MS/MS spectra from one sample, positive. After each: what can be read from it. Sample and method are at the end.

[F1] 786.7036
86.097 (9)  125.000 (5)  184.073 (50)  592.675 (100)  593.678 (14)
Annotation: No confident match or formula. Observed at 1023 s.

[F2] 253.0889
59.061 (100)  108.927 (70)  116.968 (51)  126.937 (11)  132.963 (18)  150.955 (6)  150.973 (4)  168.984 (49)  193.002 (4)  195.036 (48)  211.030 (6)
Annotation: Unknown. Observed at 1025 s.

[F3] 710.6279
59.061 (100)  69.071 (24)(C5H9+)  71.086 (70)(C5H11+)  81.070 (36)(C6H9+)  83.086 (28)(C6H11+)  95.086 (41)(C7H11+)  99.081 (35)(C6H11O+)  109.102 (28)(C8H13+)  264.268 (26)  343.224 (30)  369.351 (65)  411.347 (68)(C25H47O4+)  437.362 (94)  577.519 (61)(C37H69O4+ (loss of C6H15NO2))
Annotation: Level 3: TG 40:1 | C43H80O6 | [M+NH4]+. Only the total of carbons and double bonds is known. Observed at 1028 s.

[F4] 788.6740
67.055 (13)(C5H7+)  69.071 (5)(C5H9+)  71.086 (6)(C5H11+)  81.070 (19)(C6H9+)  83.086 (9)(C6H11+)  86.097 (16)(C5H12N+)  95.086 (16)(C7H11+)  100.112 (18)(C6H14N+)  109.101 (6)(C8H13+)  125.000 (10)  184.073 (100)(C9H12O4+•)  185.077 (9)  491.409 (23)  599.504 (8)(C39H67O4+ (loss of C10H23NO2))
Annotation: The ion is best explained as C49H90NO6+. Observed at 1030 s.

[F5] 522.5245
57.071 (88)(C4H9+)  67.055 (17)(C5H7+)  69.071 (23)(C5H9+)  71.086 (100)(C5H11+)  81.070 (30)(C6H9+)  83.086 (26)(C6H11+)  85.102 (59)(C6H13+)  95.086 (42)(C7H11+)  97.102 (15)(C7H13+)  109.101 (21)(C8H13+)  239.236 (10)  257.247 (31)  266.284 (23)  284.294 (15)
Annotation: The ion is C34H68NO2+. (p = 0.92). Observed at 1032 s.

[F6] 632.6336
57.071 (22)(C4H9+)  67.055 (13)(C5H7+)  69.071 (12)(C5H9+)  71.086 (18)(C5H11+)  78.011 (35)  81.070 (17)(C6H9+)  82.066 (10)(C5H8N+)  85.102 (11)(C6H13+)  95.086 (19)(C7H11+)  264.268 (100)  282.279 (12)(C18H36NO+)  316.240 (12)  352.215 (12)  632.626 (17)
Annotation: Cer 18:1;O2/24:0, C42H83NO3, [M+H-H2O]+; ceramide by its class-specific fragments. Double-bond positions are not determined. Observed at 1033 s.

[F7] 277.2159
67.055 (30)(C5H7+)  69.070 (18)(C5H9+)  71.086 (22)(C5H11+)  79.055 (36)(C6H7+ (loss of C12H22O2))  81.070 (40)(C6H9+ (loss of C12H20O2))  93.070 (61)(C7H9+ (loss of C11H20O2))  95.086 (27)(C7H11+ (loss of C11H18O2))  107.086 (38)(C8H11+ (loss of C10H18O2))  121.101 (34)(C9H13+ (loss of C9H16O2))  135.117 (39)(C10H15+ (loss of C8H14O2))  151.111 (23)(C10H15O+ (loss of C8H14O))  179.143 (31)(C12H19O+ (loss of C6H10O))  217.018 (35)  277.216 (100)(C18H29O2+ (precursor))
Annotation: The ion is C18H29O2+. (p = 1.00). Observed at 1035 s.

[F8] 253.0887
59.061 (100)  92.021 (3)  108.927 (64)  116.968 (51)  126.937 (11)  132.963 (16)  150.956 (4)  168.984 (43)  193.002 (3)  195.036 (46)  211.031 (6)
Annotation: Unknown. Observed at 1037 s.

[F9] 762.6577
67.055 (39)(C5H7+)  69.071 (43)(C5H9+)  71.086 (17)(C5H11+)  81.070 (49)(C6H9+)  83.086 (49)(C6H11+)  93.070 (22)(C7H9+)  95.086 (47)(C7H11+)  100.112 (100)(C6H14N+)  109.101 (24)(C8H13+)  135.117 (19)(C10H15+)  184.073 (52)(C9H12O4+•)  465.394 (36)(C29H53O4+)  489.394 (43)(C31H53O4+)  575.503 (83)
Annotation: Formula only (level 4): ion C47H88NO6+; adduct uncertain. Observed at 1038 s.

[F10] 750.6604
57.071 (62)(C4H9+)  59.061 (80)  60.082 (50)  67.055 (73)(C5H7+)  69.071 (49)(C5H9+)  71.086 (67)(C5H11+)  81.070 (100)(C6H9+)  95.086 (98)(C7H11+)  109.102 (50)(C8H13+)  121.101 (48)(C9H13+)  453.393 (69)  477.393 (73)  479.409 (47)  575.504 (60)(C37H67O4+ (loss of C9H21NO2))
Annotation: The ion is C46H88NO6+. Class: Glycerolipids. (p = 0.98). Observed at 1040 s.

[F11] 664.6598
67.055 (3)  81.070 (4)(C6H9+)  82.066 (10)(C5H8N+)  95.086 (5)(C7H11+)  252.268 (8)  264.268 (100)  265.272 (7)  278.284 (7)  282.279 (10)  292.299 (5)  369.352 (4)  628.639 (4)  646.649 (26)  647.653 (5)
Annotation: Fragments are those of a ceramide. Mass fits Cer 18:1;O2/25:0, C43H85NO3, as [M+H]+. Observed at 1041 s.

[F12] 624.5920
55.055 (9)(C4H7+)  57.071 (14)(C4H9+)  58.066 (24)(C3H8N+)  60.045 (10)(C2H6NO+)  69.071 (16)(C5H9+)  71.086 (12)(C5H11+)  81.070 (10)(C6H9+)  83.086 (15)(C6H11+)  92.023 (13)  95.086 (10)(C7H11+)  97.102 (12)(C7H13+)  282.315 (21)  548.575 (22)  624.591 (100)(C39H78NO4+ (precursor))
Annotation: The ion is C39H78NO4+. (p = 0.96). Observed at 1041 s.

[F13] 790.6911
67.055 (67)(C5H7+)  69.071 (43)(C5H9+)  71.086 (29)(C5H11+)  81.070 (82)(C6H9+)  83.086 (36)(C6H11+)  95.086 (99)(C7H11+)  109.101 (44)(C8H13+)  116.968 (45)  184.073 (52)(C9H12O4+•)  195.036 (60)  491.409 (35)(C31H55O4+)  493.425 (100)(C31H57O4+)  519.440 (66)  573.488 (50)(C37H65O4+)
Annotation: Precursor ion composition C49H92NO6+; no structure assigned. Observed at 1049 s.

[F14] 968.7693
67.055 (87)(C5H7+)  79.055 (60)(C6H7+)  81.070 (78)(C6H9+)  91.055 (89)(C7H7+)  93.070 (62)(C7H9+)  95.086 (69)(C7H11+)  105.070 (55)(C8H9+)  116.968 (75)  119.086 (50)(C9H11+)  133.101 (42)(C10H13+)  184.073 (73)(C9H12O4+•)  195.036 (100)  623.502 (84)  647.503 (66)(C43H67O4+)
Annotation: Level 4: C63H102NO6+. Observed at 1053 s.

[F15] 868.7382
67.055 (78)(C5H7+)  69.071 (33)(C5H9+)  79.055 (34)(C6H7+)  81.070 (100)(C6H9+)  83.086 (23)(C6H11+)  93.070 (47)(C7H9+)  95.086 (74)(C7H11+)  107.086 (26)(C8H11+)  109.101 (29)(C8H13+)  121.101 (33)(C9H13+)  135.117 (23)(C10H15+)  571.472 (70)  573.487 (48)  597.487 (41)
Annotation: triacylglycerol; TG 52:6; C55H94O6; [M+NH4]+. Observed at 1057 s.

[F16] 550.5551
57.071 (86)(C4H9+)  67.055 (25)(C5H7+)  69.071 (31)(C5H9+)  71.086 (100)(C5H11+)  81.070 (38)(C6H9+)  83.086 (32)(C6H11+)  85.102 (60)(C6H13+)  92.022 (16)  95.086 (57)(C7H11+)  97.102 (29)(C7H13+)  109.102 (24)(C8H13+)  123.117 (15)(C9H15+)  284.294 (15)  285.279 (33)
Annotation: The ion is C36H72NO2+. (p = 0.94). Observed at 1059 s.

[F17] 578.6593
57.071 (12)(C4H9+)  67.055 (1)  69.071 (2)(C5H9+)  71.086 (11)(C5H11+)  81.071 (1)  83.086 (1)(C6H11+)  85.102 (6)(C6H13+)  92.019 (1)  92.025 (1)  95.086 (2)  97.102 (1)(C7H13+)  268.299 (3)  298.312 (1)  578.661 (100)(C40H84N+ (precursor))
Annotation: The ion is C40H84N+. Class: Organonitrogen compounds. (p = 0.99). Observed at 1061 s.

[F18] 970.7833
79.055 (61)(C6H7+)  81.070 (87)(C6H9+)  91.055 (100)(C7H7+)  93.070 (70)(C7H9+)  95.086 (84)(C7H11+)  105.070 (56)(C8H9+)  117.070 (44)(C9H9+)  119.086 (45)(C9H11+)  131.085 (49)(C10H11+)  184.073 (81)(C9H12O4+•)  623.503 (49)(C41H67O4+)  624.505 (58)  625.514 (44)  649.516 (45)
Annotation: Level 4: C63H104NO6+. Observed at 1063 s.

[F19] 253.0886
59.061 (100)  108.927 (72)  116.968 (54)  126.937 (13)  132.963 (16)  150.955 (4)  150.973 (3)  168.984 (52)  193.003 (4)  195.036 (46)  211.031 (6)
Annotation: No confident match or formula. Observed at 1065 s.

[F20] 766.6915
67.055 (40)(C5H7+)  69.071 (55)(C5H9+)  71.086 (45)(C5H11+)  81.070 (84)(C6H9+)  83.086 (52)(C6H11+)  95.086 (100)(C7H11+)  97.102 (42)(C7H13+)  100.112 (42)(C6H14N+)  109.101 (64)(C8H13+)  184.073 (41)(C9H12O4+•)  495.440 (86)  507.440 (41)  521.456 (64)  535.473 (43)(C34H63O4+)
Annotation: Precursor ion composition C47H92NO6+; no structure assigned. Observed at 1066 s.

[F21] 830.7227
67.055 (69)(C5H7+)  69.071 (42)(C5H9+)  71.086 (24)(C5H11+)  79.055 (28)(C6H7+)  81.070 (100)(C6H9+)  83.086 (37)(C6H11+)  93.070 (35)(C7H9+)  95.086 (80)(C7H11+)  109.101 (37)(C8H13+)  121.101 (23)(C9H13+)  135.117 (24)(C10H15+)  184.073 (66)(C9H12O4+•)  264.268 (30)(C18H34N+)  533.457 (64)(C34H61O4+)
Annotation: Level 4: C52H96NO6+. Observed at 1066 s.

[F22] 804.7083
67.055 (40)(C5H7+)  69.071 (33)(C5H9+)  81.070 (54)(C6H9+)  83.086 (31)(C6H11+)  95.086 (53)(C7H11+)  97.102 (22)(C7H13+)  109.101 (29)(C8H13+)  121.101 (39)(C9H13+)  135.117 (21)(C10H15+)  184.073 (100)(C9H12O4+•)  264.268 (72)  265.271 (40)  533.456 (44)(C34H61O4+)  547.470 (26)
Annotation: Formula only (level 4): ion C50H94NO6+; adduct uncertain. Observed at 1066 s.

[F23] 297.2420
67.055 (40)(C5H7+)  69.071 (28)(C5H9+)  71.086 (59)(C5H11+)  81.070 (43)(C6H9+)  83.086 (26)(C6H11+)  95.086 (28)(C7H11+)  97.102 (25)(C7H13+)  99.081 (52)(C6H11O+ (loss of C12H22O2))  109.101 (18)(C8H13+ (loss of C10H20O3))  123.024 (20)  135.117 (19)(C10H15+ (loss of C8H18O3))  147.117 (26)(C11H15+ (loss of C7H18O3))  261.221 (23)(C18H29O+ (loss of 2 H2O))  279.232 (100)(C18H31O2+ (loss of H2O))
Annotation: The ion is C18H33O3+. (p = 1.00). Observed at 1069 s.

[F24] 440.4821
57.071 (9)(C4H9+)  58.066 (7)(C3H8N+)  69.071 (5)(C5H9+)  71.086 (6)(C5H11+)  85.102 (4)(C6H13+)  87.044 (1)  197.080 (4)  296.331 (1)  310.347 (25)(C21H44N+ (loss of C8H18O))  311.352 (4)  312.362 (9)  328.357 (23)  329.362 (2)  440.482 (100)(C29H62NO+ (precursor))
Annotation: The ion is C29H62NO+. (p = 0.98). Observed at 1072 s.

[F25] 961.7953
67.055 (4)(C5H7+)  69.071 (7)(C5H9+)  81.070 (5)(C6H9+)  83.086 (27)(C6H11+)  92.022 (31)  95.086 (5)(C7H11+)  100.112 (100)(C6H14N+)  107.086 (6)(C8H11+)  111.117 (5)(C8H15+)  116.107 (6)(C6H14NO+)  257.226 (9)(C19H29+)  625.971 (5)  662.493 (5)  688.948 (5)
Annotation: The ion is C61H105N2O6+. This ion alone may not settle the call. (p = 0.94). Observed at 1073 s.

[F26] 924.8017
67.055 (95)(C5H7+)  69.071 (40)(C5H9+)  79.055 (48)(C6H7+)  81.070 (100)(C6H9+)  83.086 (30)(C6H11+)  91.055 (37)(C7H7+)  93.070 (51)(C7H9+)  95.086 (94)(C7H11+)  107.086 (25)(C8H11+)  109.101 (46)(C8H13+)  121.101 (30)(C9H13+)  577.511 (39)  578.514 (23)(C36H68NO4+)  626.520 (35)
Annotation: The ion is C59H106NO6+. (p = 0.90). Observed at 1078 s.

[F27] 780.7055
57.071 (45)(C4H9+)  67.055 (49)(C5H7+)  69.071 (55)(C5H9+)  71.086 (58)(C5H11+)  81.070 (89)(C6H9+)  83.086 (50)(C6H11+)  95.086 (100)(C7H11+)  97.102 (36)(C7H13+)  109.101 (63)(C8H13+)  184.073 (53)(C9H12O4+•)  509.456 (92)(C32H61O4+)  521.457 (68)(C33H61O4+)  535.471 (60)  549.487 (42)
Annotation: The ion is best explained as C48H94NO6+. Observed at 1079 s.

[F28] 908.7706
67.055 (75)(C5H7+)  69.071 (42)(C5H9+)  79.055 (43)(C6H7+)  81.070 (100)(C6H9+)  83.086 (31)(C6H11+)  91.054 (44)(C7H7+)  93.070 (47)(C7H9+)  95.086 (87)(C7H11+)  109.101 (34)(C8H13+)  119.086 (34)(C9H11+)  121.101 (32)(C9H13+)  587.503 (49)  589.519 (45)(C38H69O4+)  611.505 (27)(C40H67O4+)
Annotation: Lipid: TG 55:7 (C58H98O6, [M+NH4]+). Observed at 1083 s.

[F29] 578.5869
57.071 (100)(C4H9+)  67.055 (26)(C5H7+)  69.071 (14)(C5H9+)  71.086 (94)(C5H11+)  81.070 (31)(C6H9+)  83.086 (27)(C6H11+)  85.102 (66)(C6H13+)  92.020 (16)  95.086 (43)(C7H11+)  97.102 (19)(C7H13+)  109.101 (18)(C8H13+)  257.247 (25)  322.347 (18)(C22H44N+)  340.357 (11)(C22H46NO+)
Annotation: The ion is C38H76NO2+. (p = 0.92). Observed at 1086 s.
Possible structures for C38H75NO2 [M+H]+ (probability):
- N-ethyl-N-octadecanoyloctadecanamide, CCCCCCCCCCCCCCCCCC(=O)N(CC)C(=O)CCCCCCCCCCCCCCCCC, p=12%
- not listed, p=88%

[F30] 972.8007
79.055 (64)(C6H7+)  81.070 (100)(C6H9+)  91.055 (98)(C7H7+)  93.070 (67)(C7H9+)  95.086 (85)(C7H11+)  105.070 (48)(C8H9+)  107.086 (50)(C8H11+)  109.101 (42)(C8H13+)  116.968 (62)  119.086 (49)(C9H11+)  121.101 (43)(C9H13+)  131.085 (49)(C10H11+)  195.036 (68)  627.533 (99)
Annotation: The ion is C63H106NO6+. Class: Glycerolipids. (p = 1.00). Observed at 1086 s.

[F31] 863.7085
67.055 (15)(C5H7+)  69.070 (7)(C5H9+)  71.086 (8)(C5H11+)  81.071 (15)(C6H9+)  83.086 (10)(C6H11+)  93.070 (6)(C7H9+)  95.086 (20)(C7H11+)  100.112 (14)  109.101 (10)(C8H13+)  123.117 (6)(C9H15+)  317.290 (5)  561.487 (6)(C34H66NaO4+)  583.471 (7)(C36H64NaO4+)  863.708 (100)(C54H96NaO6+ (precursor))
Annotation: C54H96NaO6+; most likely C54H96O6 as [M+Na]+. No structure assigned. Class: Glycerolipids. (p = 0.94). Observed at 1088 s.

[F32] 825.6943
67.055 (10)(C5H7+)  69.071 (7)(C5H9+)  71.086 (8)(C5H11+)  81.070 (13)(C6H9+)  83.086 (7)(C6H11+)  85.102 (5)(C6H13+)  93.070 (4)(C7H9+)  95.086 (16)(C7H11+)  97.101 (4)(C7H13+)  109.101 (7)(C8H13+)  121.101 (4)(C9H13+)  184.073 (4)(C9H12O4+•)  523.469 (4)  825.693 (100)(C51H94NaO6+ (precursor))
Annotation: C51H94NaO6+; most likely C51H94O6 as [M+Na]+. No structure assigned. Class: Glycerolipids. (p = 0.93). Observed at 1093 s.

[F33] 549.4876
55.055 (8)(C4H7+)  57.071 (25)(C4H9+)  67.055 (24)(C5H7+)  69.071 (26)(C5H9+)  71.086 (26)(C5H11+)  81.070 (32)(C6H9+)  83.086 (20)(C6H11+)  85.102 (15)(C6H13+)  93.070 (8)(C7H9+)  95.086 (39)(C7H11+)  97.101 (14)(C7H13+)  109.101 (16)(C8H13+)  121.101 (13)(C9H13+)  549.487 (100)(C35H65O4+ (precursor))
Annotation: The ion is C35H65O4+. Class: Glycerolipids. (p = 1.00). Observed at 1095 s.

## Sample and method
Source: Homo sapiens
Instrument: Q-Exactive MS
Study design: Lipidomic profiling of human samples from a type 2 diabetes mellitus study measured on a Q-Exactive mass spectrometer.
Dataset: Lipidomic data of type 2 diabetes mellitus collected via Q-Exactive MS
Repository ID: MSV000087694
